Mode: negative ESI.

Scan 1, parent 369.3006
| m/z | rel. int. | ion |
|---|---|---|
| 59.0139 | 100 | C2H3O2- |
| 99.0089 | 61 | C4H3O3- |
| 276.7666 | 47 |  |
| 202.2333 | 38 |  |
| 129.9576 | 37 |  |
Assignment: The ion is C22H41O4-. Retention 1167 s. Collision energy 30.

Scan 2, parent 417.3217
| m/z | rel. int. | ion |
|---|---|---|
| 59.0138 | 100 | C2H3O2- |
| 64.9039 | 8 |  |
| 222.2093 | 7 |  |
| 240.9552 | 7 |  |
Assignment: The ion is C23H45O6-. Retention 1170 s. Collision energy 30.

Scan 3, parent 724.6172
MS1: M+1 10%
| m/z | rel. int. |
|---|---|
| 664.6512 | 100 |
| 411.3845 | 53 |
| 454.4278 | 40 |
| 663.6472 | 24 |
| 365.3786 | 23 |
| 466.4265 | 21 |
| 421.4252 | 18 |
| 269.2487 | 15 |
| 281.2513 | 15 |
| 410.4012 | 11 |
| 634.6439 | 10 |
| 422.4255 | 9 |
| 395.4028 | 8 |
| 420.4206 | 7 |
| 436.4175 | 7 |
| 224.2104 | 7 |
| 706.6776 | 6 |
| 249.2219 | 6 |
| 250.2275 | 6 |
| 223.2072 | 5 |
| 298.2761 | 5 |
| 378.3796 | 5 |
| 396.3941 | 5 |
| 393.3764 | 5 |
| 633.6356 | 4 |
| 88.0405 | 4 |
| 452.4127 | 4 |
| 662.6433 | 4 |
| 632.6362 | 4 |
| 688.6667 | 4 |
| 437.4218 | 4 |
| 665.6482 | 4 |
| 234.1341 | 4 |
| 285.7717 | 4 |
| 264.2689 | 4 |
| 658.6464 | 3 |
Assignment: No confident match or formula. Retention 1170 s. Collision energy 30.

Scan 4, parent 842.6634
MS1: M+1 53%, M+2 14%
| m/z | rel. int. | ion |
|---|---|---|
| 267.2329 | 100 | C17H31O2- |
| 395.3895 | 35 | C26H51O2- |
| 842.6600 | 13 | C48H93NO8P- (precursor) |
| 268.2363 | 6 |  |
| 295.2647 | 5 | C19H35O2- |
| 140.0122 | 4 | C2H7NO4P- |
| 592.4347 | 3 |  |
| 367.3600 | 3 |  |
| 396.3891 | 2 |  |
| 196.0390 | 2 |  |
| 281.2500 | 2 |  |
| 118.8684 | 2 |  |
| 526.1672 | 2 |  |
| 109.9004 | 1 |  |
| 267.2051 | 1 |  |
Assignment: Level 3: PE 17:1_26:0 | C48H94NO8P | [M-H]-. Retention 1172 s. Collision energy 30.

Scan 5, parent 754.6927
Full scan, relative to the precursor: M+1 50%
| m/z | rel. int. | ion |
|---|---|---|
| 694.6722 | 100 | C44H88NO4- (C2H4O2 lost) |
| 695.6759 | 21 |  |
| 422.4015 | 16 | C27H52NO2- |
| 367.3582 | 16 | C24H47O2- |
| 410.4030 | 16 |  |
| 295.2641 | 11 | C19H35O2- |
| 658.6476 | 7 |  |
| 450.4334 | 6 |  |
Assignment: Lipid Cer 44:0;O3 (C44H89NO4, [M+CH3COO]-); chains and positions are not fixed. Retention 1179 s. Collision energy 30.

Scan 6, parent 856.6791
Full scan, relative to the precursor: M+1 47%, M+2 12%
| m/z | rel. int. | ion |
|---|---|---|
| 281.2486 | 100 | C18H33O2- |
| 395.3895 | 33 | C26H51O2- |
| 267.2331 | 16 | C17H31O2- |
| 856.6768 | 14 | C49H95NO8P- (precursor) |
| 282.2519 | 5 |  |
| 409.4023 | 4 |  |
| 592.4354 | 4 |  |
| 196.0387 | 3 |  |
| 140.0123 | 3 |  |
| 396.3921 | 2 |  |
| 281.2155 | 2 |  |
| 574.4333 | 1 |  |
| 725.8214 | 1 |  |
Assignment: Fragments are those of a phosphatidylethanolamine. Mass fits PE 18:1_26:0, C49H96NO8P, as [M-H]-. Retention 1182 s. Collision energy 30.

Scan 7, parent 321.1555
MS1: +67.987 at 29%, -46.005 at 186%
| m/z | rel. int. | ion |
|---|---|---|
| 59.0139 | 100 | C2H3O2- |
| 57.0347 | 34 | C3H5O- |
| 148.9733 | 24 | C3HO7- |
| 204.0025 | 22 |  |
| 156.8032 | 21 |  |
Assignment: The ion is C14H25O8-. Retention 1182 s. Collision energy 30.

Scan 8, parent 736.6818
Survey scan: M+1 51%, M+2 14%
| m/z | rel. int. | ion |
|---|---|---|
| 676.6609 | 100 | C44H86NO3- (C2H4O2 lost) |
| 434.4366 | 34 | C29H56NO- |
| 677.6647 | 14 |  |
| 646.6511 | 11 | C43H84NO2- (C3H6O3 lost) |
| 223.2066 | 10 | C15H27O- |
| 249.2223 | 9 | C17H29O- |
| 408.4208 | 8 | C27H54NO- |
| 391.3943 | 8 | C27H51O- |
| 644.6346 | 6 | C43H82NO2- (C3H8O3 lost) |
| 409.4046 | 6 | C27H53O2- |
| 450.4319 | 6 | C29H56NO2- |
| 628.6403 | 4 |  |
| 435.4399 | 3 |  |
| 647.6511 | 1 |  |
| 254.2489 | 1 |  |
Assignment: C46H90NO5-; most likely C44H87NO3 as [M+CH3COO]-. No structure assigned. Likely class: Sphingolipids. Retention 1183 s. Collision energy 30.

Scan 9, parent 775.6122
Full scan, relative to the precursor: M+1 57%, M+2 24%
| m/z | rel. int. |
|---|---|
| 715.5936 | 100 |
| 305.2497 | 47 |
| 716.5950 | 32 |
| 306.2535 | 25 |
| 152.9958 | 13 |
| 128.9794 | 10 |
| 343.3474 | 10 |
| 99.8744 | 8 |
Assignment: No confident match or formula. Retention 1192 s. Collision energy 30.

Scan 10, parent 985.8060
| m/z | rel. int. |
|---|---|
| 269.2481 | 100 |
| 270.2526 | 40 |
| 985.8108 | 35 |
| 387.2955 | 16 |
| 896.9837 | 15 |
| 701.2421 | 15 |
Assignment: No confident match or formula. Retention 1205 s. Collision energy 30.

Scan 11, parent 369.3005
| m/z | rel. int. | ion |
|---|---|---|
| 59.0139 | 100 | C2H3O2- |
| 99.0086 | 78 | C4H3O3- |
| 145.9348 | 56 |  |
| 96.9859 | 48 |  |
Assignment: The ion is C22H41O4-. Retention 1216 s. Collision energy 30.

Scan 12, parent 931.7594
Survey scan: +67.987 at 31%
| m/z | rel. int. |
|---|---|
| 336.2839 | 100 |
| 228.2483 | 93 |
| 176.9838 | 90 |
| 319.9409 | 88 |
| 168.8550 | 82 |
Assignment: No confident match or formula. Retention 1223 s. Collision energy 30.

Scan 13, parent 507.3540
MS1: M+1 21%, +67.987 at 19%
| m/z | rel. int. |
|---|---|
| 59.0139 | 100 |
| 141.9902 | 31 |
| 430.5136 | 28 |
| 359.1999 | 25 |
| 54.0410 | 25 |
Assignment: Unknown. Retention 1228 s. Collision energy 30.

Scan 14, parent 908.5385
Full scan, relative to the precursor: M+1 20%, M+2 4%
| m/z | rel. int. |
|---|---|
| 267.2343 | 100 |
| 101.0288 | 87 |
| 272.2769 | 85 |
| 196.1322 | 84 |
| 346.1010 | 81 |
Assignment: No confident match or formula. Retention 1236 s. Collision energy 30.

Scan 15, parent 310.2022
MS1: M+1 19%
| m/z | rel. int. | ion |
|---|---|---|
| 98.0244 | 100 | C4H4NO2- |
| 266.2133 | 25 | C16H28NO2- (CO2 lost) |
| 248.2038 | 24 |  |
| 105.0108 | 22 |  |
| 127.9604 | 18 |  |
Assignment: The ion is C17H28NO4-. Retention 1237 s. Collision energy 30.
Possible structures for C17H29NO4 [M-H]- (probability): CCCCCCCCCCCC(C(=O)O)N1C(=O)CCC1=O (in silico) (6%); (2,5-dioxopyrrolidin-1-yl) tridecanoate, CCCCCCCCCCCCC(=O)ON1C(=O)CCC1=O (4%); something else (90%)

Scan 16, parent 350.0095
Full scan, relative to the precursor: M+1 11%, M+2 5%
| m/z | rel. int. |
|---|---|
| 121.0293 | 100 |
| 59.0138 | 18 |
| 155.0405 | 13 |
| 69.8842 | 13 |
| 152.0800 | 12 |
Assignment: Unassigned. Retention 1288 s. Collision energy 30.

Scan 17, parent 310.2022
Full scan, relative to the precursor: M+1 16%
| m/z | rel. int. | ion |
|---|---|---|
| 98.0247 | 100 | C4H4NO2- |
| 266.2128 | 18 | C16H28NO2- (CO2 lost) |
| 248.2020 | 14 | C16H26NO- (CH2O3 lost) |
| 223.2062 | 6 | C15H27O- (C2HNO3 lost) |
| 267.1961 | 4 |  |
| 292.1921 | 3 |  |
| 61.9883 | 2 |  |
| 59.0137 | 2 |  |
| 83.0251 | 1 |  |
Assignment: C17H28NO4-; most likely C17H29NO4 as [M-H]-. No structure assigned. Retention 1292 s. Collision energy 30.

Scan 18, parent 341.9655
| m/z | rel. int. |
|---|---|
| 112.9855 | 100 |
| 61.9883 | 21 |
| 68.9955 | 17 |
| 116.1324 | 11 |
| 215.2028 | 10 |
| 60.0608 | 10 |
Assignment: Not annotated. Retention 1318 s. Collision energy 30.

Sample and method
Species: Caenorhabditis elegans
MS platform: Thermo Orbitrap ID-X Tribrid
Medium: NGM plates with OP50, 51 mM NaCl
Method: negative mode lipidomics, C18
Material: whole worms (day 1 adults)
Genotype: wild type
Time: day 1 adult
This injection: sample source: C.Elegans tissue
Study: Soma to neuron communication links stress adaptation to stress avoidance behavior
